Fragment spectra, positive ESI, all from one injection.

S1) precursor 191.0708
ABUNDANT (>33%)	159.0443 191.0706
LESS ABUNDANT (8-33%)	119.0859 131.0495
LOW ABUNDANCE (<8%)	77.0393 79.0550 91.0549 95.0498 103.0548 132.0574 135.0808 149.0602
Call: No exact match. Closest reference: Sinapyl alcohol, COc1cc(C=CCO)cc(OC)c1O ([M+H-H2O]+ 193.0859), shifted by -2.0157 (-H2). That gives C11H11O3+. Treat the relationship as a lead only. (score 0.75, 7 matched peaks). Eluted at 2.7 min.
Assigned peaks: m/z 191.0706 precursor; m/z 159.0443 C10H7O2+ loss of CH4O; m/z 149.0602 C9H9O2+ loss of C2H2O; m/z 135.0808 C9H11O+ loss of C2O2; m/z 131.0495 C9H7O+ loss of C2H4O2; m/z 119.0859 C9H11+ loss of C2O3; m/z 103.0548 C8H7+ loss of C3H4O3; m/z 95.0498 C6H7O+ loss of C5H4O2; m/z 91.0549 C7H7+; m/z 79.0550 C6H7+; m/z 77.0393 C6H5+

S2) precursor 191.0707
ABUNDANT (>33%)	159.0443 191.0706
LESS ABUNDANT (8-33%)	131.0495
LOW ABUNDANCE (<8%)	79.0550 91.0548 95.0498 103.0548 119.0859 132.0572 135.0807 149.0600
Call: Level 3: related to the [M+H-H2O]+ ion of Sinapyl alcohol, COc1cc(C=CCO)cc(OC)c1O, with -H2 (-2.0157 Da). That gives C11H11O3+. The scaffold is a hypothesis. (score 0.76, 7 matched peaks). Eluted at 2.8 min.
Assigned peaks: m/z 191.0706 precursor; m/z 159.0443 C10H7O2+ loss of CH4O; m/z 149.0600 C9H9O2+ loss of C2H2O; m/z 135.0807 C9H11O+ loss of C2O2; m/z 131.0495 C9H7O+ loss of C2H4O2; m/z 119.0859 C9H11+ loss of C2O3; m/z 103.0548 C8H7+ loss of C3H4O3; m/z 95.0498 C6H7O+ loss of C5H4O2; m/z 91.0548 C7H7+; m/z 79.0550 C6H7+

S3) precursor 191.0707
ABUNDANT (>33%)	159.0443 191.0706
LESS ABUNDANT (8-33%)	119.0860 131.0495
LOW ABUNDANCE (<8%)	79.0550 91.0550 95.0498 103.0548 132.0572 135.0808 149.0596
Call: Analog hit: Sinapyl alcohol | COc1cc(C=CCO)cc(OC)c1O | [M+H-H2O]+ | delta -2.0157 | -H2. That gives C11H11O3+. The link is tentative. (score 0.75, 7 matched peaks). Eluted at 2.9 min.
Assigned peaks: m/z 191.0706 precursor; m/z 159.0443 C10H7O2+ loss of CH4O; m/z 149.0596 C9H9O2+ loss of C2H2O; m/z 135.0808 C9H11O+ loss of C2O2; m/z 131.0495 C9H7O+ loss of C2H4O2; m/z 119.0860 C9H11+ loss of C2O3; m/z 103.0548 C8H7+ loss of C3H4O3; m/z 95.0498 C6H7O+ loss of C5H4O2; m/z 91.0550 C7H7+; m/z 79.0550 C6H7+

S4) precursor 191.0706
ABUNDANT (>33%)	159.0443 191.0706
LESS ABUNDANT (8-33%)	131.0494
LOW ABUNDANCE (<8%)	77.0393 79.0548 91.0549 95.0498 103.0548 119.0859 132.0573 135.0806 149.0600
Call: Composition C11H11O3+; not identified further. Eluted at 2.9 min.
Assigned peaks: m/z 191.0706 precursor; m/z 159.0443 C10H7O2+ loss of CH4O; m/z 131.0494 C9H7O+ loss of C2H4O2; m/z 119.0859 C9H11+ loss of C2O3; m/z 103.0548 C8H7+ loss of C3H4O3; m/z 95.0498 C6H7O+ loss of C5H4O2

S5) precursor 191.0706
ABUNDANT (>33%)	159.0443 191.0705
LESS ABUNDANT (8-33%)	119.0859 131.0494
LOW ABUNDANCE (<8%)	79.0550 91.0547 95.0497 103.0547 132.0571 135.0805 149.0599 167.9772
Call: Level 3: related to the [M+H-H2O]+ ion of Sinapyl alcohol, COc1cc(C=CCO)cc(OC)c1O, with -H2 (-2.0157 Da). Ion formula C11H11O3+. The formula is firmer than the structure. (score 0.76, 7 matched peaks). Eluted at 3.0 min.
Assigned peaks: m/z 191.0705 precursor; m/z 159.0443 C10H7O2+ loss of CH4O; m/z 149.0599 C9H9O2+ loss of C2H2O; m/z 135.0805 C9H11O+ loss of C2O2; m/z 131.0494 C9H7O+ loss of C2H4O2; m/z 119.0859 C9H11+ loss of C2O3; m/z 103.0547 C8H7+ loss of C3H4O3; m/z 95.0497 C6H7O+ loss of C5H4O2; m/z 91.0547 C7H7+; m/z 79.0550 C6H7+

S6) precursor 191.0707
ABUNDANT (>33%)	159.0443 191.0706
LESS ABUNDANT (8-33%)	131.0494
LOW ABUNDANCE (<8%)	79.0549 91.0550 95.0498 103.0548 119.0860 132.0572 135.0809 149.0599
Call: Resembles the [M+H-H2O]+ spectrum of Sinapyl alcohol (COc1cc(C=CCO)cc(OC)c1O, m/z 193.0859); the precursor differs by -H2. That gives C11H11O3+. Treat the relationship as a lead only. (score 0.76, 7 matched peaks). Eluted at 3.1 min.
Assigned peaks: m/z 191.0706 precursor; m/z 159.0443 C10H7O2+ loss of CH4O; m/z 149.0599 C9H9O2+ loss of C2H2O; m/z 135.0809 C9H11O+ loss of C2O2; m/z 131.0494 C9H7O+ loss of C2H4O2; m/z 119.0860 C9H11+ loss of C2O3; m/z 103.0548 C8H7+ loss of C3H4O3; m/z 95.0498 C6H7O+ loss of C5H4O2; m/z 91.0550 C7H7+; m/z 79.0549 C6H7+

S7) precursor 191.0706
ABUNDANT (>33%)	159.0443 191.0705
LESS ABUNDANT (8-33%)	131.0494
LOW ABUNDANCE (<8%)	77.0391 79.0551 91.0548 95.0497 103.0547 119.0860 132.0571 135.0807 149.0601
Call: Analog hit: Sinapyl alcohol | COc1cc(C=CCO)cc(OC)c1O | [M+H-H2O]+ | delta -2.0157 | -H2. Ion formula C11H11O3+. The scaffold is a hypothesis. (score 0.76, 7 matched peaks). Eluted at 3.2 min.
Assigned peaks: m/z 191.0705 precursor; m/z 159.0443 C10H7O2+ loss of CH4O; m/z 149.0601 C9H9O2+ loss of C2H2O; m/z 135.0807 C9H11O+ loss of C2O2; m/z 131.0494 C9H7O+ loss of C2H4O2; m/z 119.0860 C9H11+ loss of C2O3; m/z 103.0547 C8H7+ loss of C3H4O3; m/z 95.0497 C6H7O+ loss of C5H4O2; m/z 91.0548 C7H7+; m/z 79.0551 C6H7+; m/z 77.0391 C6H5+

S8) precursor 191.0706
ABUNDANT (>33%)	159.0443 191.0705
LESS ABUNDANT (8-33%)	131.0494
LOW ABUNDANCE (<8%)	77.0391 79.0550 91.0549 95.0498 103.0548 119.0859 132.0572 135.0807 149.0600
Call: Composition C11H11O3+; not identified further. Eluted at 3.3 min.
Assigned peaks: m/z 191.0705 precursor; m/z 159.0443 C10H7O2+ loss of CH4O; m/z 131.0494 C9H7O+ loss of C2H4O2; m/z 119.0859 C9H11+ loss of C2O3; m/z 103.0548 C8H7+ loss of C3H4O3

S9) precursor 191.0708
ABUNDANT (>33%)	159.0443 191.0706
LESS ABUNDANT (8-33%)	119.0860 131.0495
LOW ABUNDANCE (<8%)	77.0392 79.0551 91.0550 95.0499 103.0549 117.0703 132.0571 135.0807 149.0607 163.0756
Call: Composition C11H11O3+; not identified further. Eluted at 3.4 min.
Assigned peaks: m/z 191.0706 precursor; m/z 163.0756 C10H11O2+ loss of CO; m/z 159.0443 C10H7O2+ loss of CH4O; m/z 135.0807 C9H11O+ loss of C2O2; m/z 131.0495 C9H7O+ loss of C2H4O2; m/z 119.0860 C9H11+ loss of C2O3; m/z 103.0549 C8H7+ loss of C3H4O3

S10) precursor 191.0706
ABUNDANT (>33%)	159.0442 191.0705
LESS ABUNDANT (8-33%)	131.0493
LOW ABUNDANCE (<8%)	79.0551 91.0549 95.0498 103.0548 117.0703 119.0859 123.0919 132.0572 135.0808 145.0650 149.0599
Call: Composition C11H11O3+; not identified further. Eluted at 3.5 min.
Assigned peaks: m/z 191.0705 precursor; m/z 159.0442 C10H7O2+ loss of CH4O; m/z 149.0599 C9H9O2+ loss of C2H2O; m/z 131.0493 C9H7O+ loss of C2H4O2; m/z 119.0859 C9H11+ loss of C2O3; m/z 103.0548 C8H7+ loss of C3H4O3

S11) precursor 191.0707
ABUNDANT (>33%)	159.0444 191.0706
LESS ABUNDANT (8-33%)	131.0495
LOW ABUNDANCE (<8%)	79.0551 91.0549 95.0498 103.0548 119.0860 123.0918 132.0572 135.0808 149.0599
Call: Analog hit: Sinapyl alcohol | COc1cc(C=CCO)cc(OC)c1O | [M+H-H2O]+ | delta -2.0157 | -H2. That gives C11H11O3+. The link is tentative. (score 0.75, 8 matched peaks). Eluted at 3.5 min.
Assigned peaks: m/z 191.0706 precursor; m/z 159.0444 C10H7O2+ loss of CH4O; m/z 149.0599 C9H9O2+ loss of C2H2O; m/z 135.0808 C9H11O+ loss of C2O2; m/z 131.0495 C9H7O+ loss of C2H4O2; m/z 119.0860 C9H11+ loss of C2O3; m/z 103.0548 C8H7+ loss of C3H4O3; m/z 95.0498 C6H7O+ loss of C5H4O2; m/z 91.0549 C7H7+; m/z 79.0551 C6H7+

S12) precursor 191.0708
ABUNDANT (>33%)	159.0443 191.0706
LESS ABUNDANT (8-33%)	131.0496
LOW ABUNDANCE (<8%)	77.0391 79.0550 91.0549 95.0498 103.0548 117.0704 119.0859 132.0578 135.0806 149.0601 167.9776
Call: Composition C11H11O3+; not identified further. Eluted at 3.6 min.
Assigned peaks: m/z 191.0706 precursor; m/z 159.0443 C10H7O2+ loss of CH4O; m/z 131.0496 C9H7O+ loss of C2H4O2; m/z 119.0859 C9H11+ loss of C2O3; m/z 103.0548 C8H7+ loss of C3H4O3; m/z 95.0498 C6H7O+ loss of C5H4O2

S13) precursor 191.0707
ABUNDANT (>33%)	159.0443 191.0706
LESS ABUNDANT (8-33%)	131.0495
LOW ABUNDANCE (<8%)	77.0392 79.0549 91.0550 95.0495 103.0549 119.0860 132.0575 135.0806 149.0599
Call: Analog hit: Sinapyl alcohol | COc1cc(C=CCO)cc(OC)c1O | [M+H-H2O]+ | delta -2.0157 | -H2. Ion formula C11H11O3+. The formula is firmer than the structure. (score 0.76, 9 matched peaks). Eluted at 3.7 min.
Assigned peaks: m/z 191.0706 precursor; m/z 159.0443 C10H7O2+ loss of CH4O; m/z 149.0599 C9H9O2+ loss of C2H2O; m/z 135.0806 C9H11O+ loss of C2O2; m/z 131.0495 C9H7O+ loss of C2H4O2; m/z 119.0860 C9H11+ loss of C2O3; m/z 103.0549 C8H7+ loss of C3H4O3; m/z 95.0495 C6H7O+ loss of C5H4O2; m/z 91.0550 C7H7+; m/z 79.0549 C6H7+; m/z 77.0392 C6H5+

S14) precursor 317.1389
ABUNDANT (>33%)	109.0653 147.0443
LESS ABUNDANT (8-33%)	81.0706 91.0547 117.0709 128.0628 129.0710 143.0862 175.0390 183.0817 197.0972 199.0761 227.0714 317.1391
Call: Composition C18H21O5+; not identified further. Eluted at 3.7 min.
Assigned peaks: m/z 317.1391 precursor; m/z 227.0714 C14H11O3+ loss of C4H10O2; m/z 199.0761 C13H11O2+; m/z 197.0972 C14H13O+; m/z 183.0817 C13H11O+; m/z 175.0390 C10H7O3+; m/z 147.0443 C9H7O2+; m/z 143.0862 C11H11+; m/z 129.0710 C10H9+; m/z 117.0709 C9H9+; m/z 109.0653 C7H9O+; m/z 91.0547 C7H7+; m/z 81.0706 C6H9+

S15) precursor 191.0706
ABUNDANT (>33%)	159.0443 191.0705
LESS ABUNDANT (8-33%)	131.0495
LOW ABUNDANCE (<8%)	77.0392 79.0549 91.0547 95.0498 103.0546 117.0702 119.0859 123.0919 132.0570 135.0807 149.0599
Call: Composition C11H11O3+; not identified further. Eluted at 3.8 min.
Assigned peaks: m/z 191.0705 precursor; m/z 159.0443 C10H7O2+ loss of CH4O; m/z 131.0495 C9H7O+ loss of C2H4O2; m/z 119.0859 C9H11+ loss of C2O3; m/z 103.0546 C8H7+ loss of C3H4O3; m/z 95.0498 C6H7O+ loss of C5H4O2

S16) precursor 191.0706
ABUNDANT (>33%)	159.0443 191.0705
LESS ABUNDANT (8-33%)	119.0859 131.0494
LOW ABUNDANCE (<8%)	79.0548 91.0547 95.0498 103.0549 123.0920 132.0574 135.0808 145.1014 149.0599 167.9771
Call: Composition C11H11O3+; not identified further. Eluted at 3.9 min.
Assigned peaks: m/z 191.0705 precursor; m/z 159.0443 C10H7O2+ loss of CH4O; m/z 131.0494 C9H7O+ loss of C2H4O2; m/z 119.0859 C9H11+ loss of C2O3; m/z 103.0549 C8H7+ loss of C3H4O3; m/z 95.0498 C6H7O+ loss of C5H4O2; m/z 91.0547 C7H7+

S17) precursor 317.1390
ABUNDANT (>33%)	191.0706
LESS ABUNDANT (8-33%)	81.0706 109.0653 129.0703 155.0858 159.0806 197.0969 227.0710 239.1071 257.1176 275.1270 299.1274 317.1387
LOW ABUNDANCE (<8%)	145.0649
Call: Composition C18H21O5+; not identified further. Eluted at 4.0 min.
Assigned peaks: m/z 317.1387 precursor; m/z 257.1176 C16H17O3+ loss of C2H4O2; m/z 239.1071 C16H15O2+ loss of C2H6O3; m/z 227.0710 C14H11O3+ loss of C4H10O2; m/z 197.0969 C14H13O+; m/z 191.0706 C11H11O3+; m/z 159.0806 C11H11O+; m/z 155.0858 C12H11+; m/z 145.0649 C10H9O+; m/z 129.0703 C10H9+; m/z 109.0653 C7H9O+; m/z 81.0706 C6H9+

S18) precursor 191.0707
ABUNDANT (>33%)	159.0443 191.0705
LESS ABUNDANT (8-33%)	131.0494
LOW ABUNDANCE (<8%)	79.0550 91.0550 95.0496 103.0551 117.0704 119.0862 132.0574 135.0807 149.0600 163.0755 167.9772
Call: Composition C11H11O3+; not identified further. Eluted at 4.1 min.
Assigned peaks: m/z 191.0705 precursor; m/z 159.0443 C10H7O2+ loss of CH4O; m/z 131.0494 C9H7O+ loss of C2H4O2; m/z 119.0862 C9H11+ loss of C2O3; m/z 103.0551 C8H7+ loss of C3H4O3; m/z 95.0496 C6H7O+ loss of C5H4O2

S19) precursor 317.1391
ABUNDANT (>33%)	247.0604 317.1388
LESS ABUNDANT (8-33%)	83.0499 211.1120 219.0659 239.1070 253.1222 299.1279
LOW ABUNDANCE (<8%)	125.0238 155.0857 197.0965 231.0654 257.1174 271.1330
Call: Composition C18H21O5+; not identified further. Eluted at 4.1 min.
Assigned peaks: m/z 317.1388 precursor; m/z 299.1279 C18H19O4+ loss of H2O; m/z 271.1330 C17H19O3+ loss of CH2O2; m/z 257.1174 C16H17O3+ loss of C2H4O2; m/z 247.0604 C13H11O5+ loss of C5H10; m/z 239.1070 C16H15O2+ loss of C2H6O3; m/z 231.0654 C13H11O4+ loss of C5H10O; m/z 219.0659 C12H11O4+ loss of C6H10O; m/z 211.1120 C15H15O+; m/z 197.0965 C14H13O+; m/z 155.0857 C12H11+; m/z 125.0238 C6H5O3+; m/z 83.0499 C5H7O+

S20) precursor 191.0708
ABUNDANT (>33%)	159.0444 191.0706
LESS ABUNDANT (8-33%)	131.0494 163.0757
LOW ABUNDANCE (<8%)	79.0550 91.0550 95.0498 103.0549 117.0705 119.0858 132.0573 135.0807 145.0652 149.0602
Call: Composition C11H11O3+; not identified further. Eluted at 4.1 min.
Assigned peaks: m/z 191.0706 precursor; m/z 163.0757 C10H11O2+ loss of CO; m/z 159.0444 C10H7O2+ loss of CH4O; m/z 149.0602 C9H9O2+ loss of C2H2O; m/z 145.0652 C10H9O+ loss of CH2O2; m/z 135.0807 C9H11O+ loss of C2O2; m/z 131.0494 C9H7O+ loss of C2H4O2; m/z 119.0858 C9H11+ loss of C2O3; m/z 117.0705 C9H9+ loss of C2H2O3; m/z 103.0549 C8H7+ loss of C3H4O3; m/z 95.0498 C6H7O+ loss of C5H4O2; m/z 91.0550 C7H7+; m/z 79.0550 C6H7+

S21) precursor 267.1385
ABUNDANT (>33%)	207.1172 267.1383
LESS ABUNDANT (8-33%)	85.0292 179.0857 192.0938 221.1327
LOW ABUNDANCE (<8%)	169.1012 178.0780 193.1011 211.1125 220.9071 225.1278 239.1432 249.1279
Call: Composition C18H19O2+; not identified further. Eluted at 4.2 min.
Assigned peaks: m/z 267.1383 precursor; m/z 249.1279 C18H17O+ loss of H2O; m/z 239.1432 C17H19O+ loss of CO; m/z 225.1278 C16H17O+ loss of C2H2O; m/z 221.1327 C17H17+ loss of CH2O2; m/z 211.1125 C15H15O+ loss of C3H4O; m/z 207.1172 C16H15+ loss of C2H4O2; m/z 193.1011 C15H13+ loss of C3H6O2; m/z 192.0938 C15H12+•; m/z 179.0857 C14H11+ loss of C4H8O2; m/z 178.0780 C14H10+•; m/z 169.1012 C13H13+ loss of C5H6O2; m/z 85.0292 C4H5O2+

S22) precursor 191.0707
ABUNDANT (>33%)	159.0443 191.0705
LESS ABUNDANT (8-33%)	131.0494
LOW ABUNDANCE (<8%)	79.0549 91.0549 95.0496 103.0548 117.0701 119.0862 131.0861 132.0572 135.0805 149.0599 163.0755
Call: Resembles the [M+H-H2O]+ spectrum of Sinapyl alcohol (COc1cc(C=CCO)cc(OC)c1O, m/z 193.0859); the precursor differs by -H2. Ion formula C11H11O3+. The scaffold is a hypothesis. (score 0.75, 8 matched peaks). Eluted at 4.2 min.
Assigned peaks: m/z 191.0705 precursor; m/z 163.0755 C10H11O2+ loss of CO; m/z 159.0443 C10H7O2+ loss of CH4O; m/z 149.0599 C9H9O2+ loss of C2H2O; m/z 135.0805 C9H11O+ loss of C2O2; m/z 131.0494 C9H7O+ loss of C2H4O2; m/z 119.0862 C9H11+ loss of C2O3; m/z 117.0701 C9H9+ loss of C2H2O3; m/z 103.0548 C8H7+ loss of C3H4O3; m/z 95.0496 C6H7O+ loss of C5H4O2; m/z 91.0549 C7H7+; m/z 79.0549 C6H7+

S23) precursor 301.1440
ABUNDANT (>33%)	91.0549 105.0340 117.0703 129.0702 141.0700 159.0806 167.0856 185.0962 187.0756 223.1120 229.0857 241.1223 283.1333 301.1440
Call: Composition C18H21O4+; not identified further. Eluted at 4.3 min.
Assigned peaks: m/z 301.1440 precursor; m/z 283.1333 C18H19O3+ loss of H2O; m/z 241.1223 C16H17O2+ loss of C2H4O2; m/z 223.1120 C16H15O+ loss of C2H6O3; m/z 187.0756 C12H11O2+; m/z 185.0962 C13H13O+; m/z 167.0856 C13H11+; m/z 159.0806 C11H11O+; m/z 141.0700 C11H9+; m/z 129.0702 C10H9+; m/z 117.0703 C9H9+; m/z 105.0340 C7H5O+; m/z 91.0549 C7H7+

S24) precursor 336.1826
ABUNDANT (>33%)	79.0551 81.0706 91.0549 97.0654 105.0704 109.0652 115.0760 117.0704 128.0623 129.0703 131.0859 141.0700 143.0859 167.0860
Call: Ion C18H26NO5+, likely [M+NH4]+ of C18H22O5; structure open. Eluted at 4.3 min.
Assigned peaks: m/z 167.0860 C13H11+; m/z 143.0859 C11H11+; m/z 141.0700 C11H9+; m/z 131.0859 C10H11+; m/z 129.0703 C10H9+; m/z 128.0623 C10H8+•; m/z 117.0704 C9H9+; m/z 115.0760 C6H11O2+; m/z 109.0652 C7H9O+; m/z 105.0704 C8H9+; m/z 97.0654 C6H9O+; m/z 91.0549 C7H7+; m/z 81.0706 C6H9+; m/z 79.0551 C6H7+

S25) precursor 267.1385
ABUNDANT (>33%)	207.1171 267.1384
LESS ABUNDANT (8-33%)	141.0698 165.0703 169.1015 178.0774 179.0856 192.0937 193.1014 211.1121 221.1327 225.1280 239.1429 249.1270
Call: Composition C18H19O2+; not identified further. Eluted at 4.3 min.
Assigned peaks: m/z 267.1384 precursor; m/z 225.1280 C16H17O+ loss of C2H2O; m/z 221.1327 C17H17+ loss of CH2O2; m/z 211.1121 C15H15O+ loss of C3H4O; m/z 207.1171 C16H15+ loss of C2H4O2; m/z 193.1014 C15H13+ loss of C3H6O2; m/z 192.0937 C15H12+•; m/z 179.0856 C14H11+ loss of C4H8O2; m/z 169.1015 C13H13+ loss of C5H6O2; m/z 165.0703 C13H9+; m/z 141.0698 C11H9+

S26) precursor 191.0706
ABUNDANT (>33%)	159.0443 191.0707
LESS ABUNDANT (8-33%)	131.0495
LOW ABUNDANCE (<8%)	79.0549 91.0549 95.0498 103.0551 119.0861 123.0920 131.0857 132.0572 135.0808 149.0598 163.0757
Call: Composition C11H11O3+; not identified further. Eluted at 4.3 min.
Assigned peaks: m/z 191.0707 precursor; m/z 159.0443 C10H7O2+ loss of CH4O; m/z 135.0808 C9H11O+ loss of C2O2; m/z 131.0495 C9H7O+ loss of C2H4O2; m/z 119.0861 C9H11+ loss of C2O3; m/z 103.0551 C8H7+ loss of C3H4O3; m/z 91.0549 C7H7+; m/z 79.0549 C6H7+

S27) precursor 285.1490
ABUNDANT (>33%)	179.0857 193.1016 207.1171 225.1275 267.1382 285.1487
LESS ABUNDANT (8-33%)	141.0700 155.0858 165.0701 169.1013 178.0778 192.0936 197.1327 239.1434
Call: Composition C18H21O3+; not identified further. Eluted at 4.4 min.
Assigned peaks: m/z 285.1487 precursor; m/z 267.1382 C18H19O2+ loss of H2O; m/z 239.1434 C17H19O+ loss of CH2O2; m/z 225.1275 C16H17O+ loss of C2H4O2; m/z 207.1171 C16H15+ loss of C2H6O3; m/z 197.1327 C15H17+ loss of C3H4O3; m/z 193.1016 C15H13+ loss of C3H8O3; m/z 192.0936 C15H12+•; m/z 179.0857 C14H11+; m/z 178.0778 C14H10+•; m/z 169.1013 C13H13+; m/z 165.0701 C13H9+; m/z 155.0858 C12H11+; m/z 141.0700 C11H9+

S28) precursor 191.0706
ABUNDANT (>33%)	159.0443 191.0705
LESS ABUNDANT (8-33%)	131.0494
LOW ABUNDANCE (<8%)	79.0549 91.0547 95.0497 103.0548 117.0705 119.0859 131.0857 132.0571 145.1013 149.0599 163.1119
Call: Composition C11H11O3+; not identified further. Eluted at 4.4 min.
Assigned peaks: m/z 191.0705 precursor; m/z 159.0443 C10H7O2+ loss of CH4O; m/z 149.0599 C9H9O2+ loss of C2H2O; m/z 131.0494 C9H7O+ loss of C2H4O2; m/z 119.0859 C9H11+ loss of C2O3; m/z 117.0705 C9H9+ loss of C2H2O3; m/z 103.0548 C8H7+ loss of C3H4O3; m/z 95.0497 C6H7O+ loss of C5H4O2; m/z 91.0547 C7H7+

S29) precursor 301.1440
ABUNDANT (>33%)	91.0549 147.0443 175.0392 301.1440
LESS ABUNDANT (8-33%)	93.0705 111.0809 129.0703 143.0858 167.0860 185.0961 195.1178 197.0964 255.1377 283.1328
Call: Composition C18H21O4+; not identified further. Eluted at 4.4 min.
Assigned peaks: m/z 301.1440 precursor; m/z 283.1328 C18H19O3+ loss of H2O; m/z 197.0964 C14H13O+; m/z 195.1178 C15H15+; m/z 185.0961 C13H13O+; m/z 175.0392 C10H7O3+; m/z 167.0860 C13H11+; m/z 147.0443 C9H7O2+; m/z 143.0858 C11H11+; m/z 129.0703 C10H9+; m/z 111.0809 C7H11O+; m/z 93.0705 C7H9+; m/z 91.0549 C7H7+

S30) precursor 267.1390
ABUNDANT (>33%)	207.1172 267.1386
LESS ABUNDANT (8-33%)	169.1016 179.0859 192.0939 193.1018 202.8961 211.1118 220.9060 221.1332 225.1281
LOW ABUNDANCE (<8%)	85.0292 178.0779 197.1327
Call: Composition C18H19O2+; not identified further. Eluted at 4.5 min.
Assigned peaks: m/z 267.1386 precursor; m/z 225.1281 C16H17O+ loss of C2H2O; m/z 221.1332 C17H17+ loss of CH2O2; m/z 211.1118 C15H15O+ loss of C3H4O; m/z 207.1172 C16H15+ loss of C2H4O2; m/z 197.1327 C15H17+ loss of C3H2O2; m/z 193.1018 C15H13+ loss of C3H6O2; m/z 192.0939 C15H12+•; m/z 179.0859 C14H11+ loss of C4H8O2; m/z 178.0779 C14H10+•; m/z 169.1016 C13H13+ loss of C5H6O2; m/z 85.0292 C4H5O2+
Ranked candidates for C18H20O3 [M+H-H2O]+: Allogibberic acid, C=C1CC23CC1(O)CCC2c1cccc(C)c1C3C(=O)O (0.11); something else (0.89)

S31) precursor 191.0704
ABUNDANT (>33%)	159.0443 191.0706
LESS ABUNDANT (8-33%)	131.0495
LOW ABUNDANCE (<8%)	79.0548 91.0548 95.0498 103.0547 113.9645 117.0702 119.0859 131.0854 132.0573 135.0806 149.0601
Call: Composition C11H11O3+; not identified further. Eluted at 4.5 min.
Assigned peaks: m/z 191.0706 precursor; m/z 159.0443 C10H7O2+ loss of CH4O; m/z 131.0495 C9H7O+ loss of C2H4O2; m/z 119.0859 C9H11+ loss of C2O3; m/z 103.0547 C8H7+ loss of C3H4O3; m/z 91.0548 C7H7+; m/z 79.0548 C6H7+

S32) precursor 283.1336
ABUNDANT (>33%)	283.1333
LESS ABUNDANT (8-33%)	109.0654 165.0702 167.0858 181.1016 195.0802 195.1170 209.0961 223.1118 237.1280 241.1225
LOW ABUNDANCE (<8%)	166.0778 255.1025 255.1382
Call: Composition C18H19O3+; not identified further. Eluted at 4.5 min.
Assigned peaks: m/z 283.1333 precursor; m/z 255.1382 C17H19O2+ loss of CO; m/z 255.1025 C16H15O3+ loss of C2H4; m/z 241.1225 C16H17O2+ loss of C2H2O; m/z 237.1280 C17H17O+ loss of CH2O2; m/z 223.1118 C16H15O+ loss of C2H4O2; m/z 209.0961 C15H13O+ loss of C3H6O2; m/z 195.1170 C15H15+ loss of C3H4O3; m/z 181.1016 C14H13+; m/z 167.0858 C13H11+; m/z 166.0778 C13H10+•; m/z 165.0702 C13H9+; m/z 109.0654 C7H9O+

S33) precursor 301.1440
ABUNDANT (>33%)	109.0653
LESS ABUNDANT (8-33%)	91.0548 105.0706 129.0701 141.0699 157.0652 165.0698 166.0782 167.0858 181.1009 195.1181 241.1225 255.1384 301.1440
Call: Composition C18H21O4+; not identified further. Eluted at 4.5 min.
Assigned peaks: m/z 301.1440 precursor; m/z 255.1384 C17H19O2+ loss of CH2O2; m/z 241.1225 C16H17O2+ loss of C2H4O2; m/z 195.1181 C15H15+; m/z 167.0858 C13H11+; m/z 166.0782 C13H10+•; m/z 165.0698 C13H9+; m/z 157.0652 C11H9O+; m/z 141.0699 C11H9+; m/z 129.0701 C10H9+; m/z 109.0653 C7H9O+; m/z 105.0706 C8H9+; m/z 91.0548 C7H7+

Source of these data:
Source: Stachytarpheta cayennensis
Acquired on: Q Exactive
Latitude and longitude as deposited: 21.64 N, 158.07 W
Method: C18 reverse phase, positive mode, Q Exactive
Material: plant
Extract: methanol-water (4:1)
Study: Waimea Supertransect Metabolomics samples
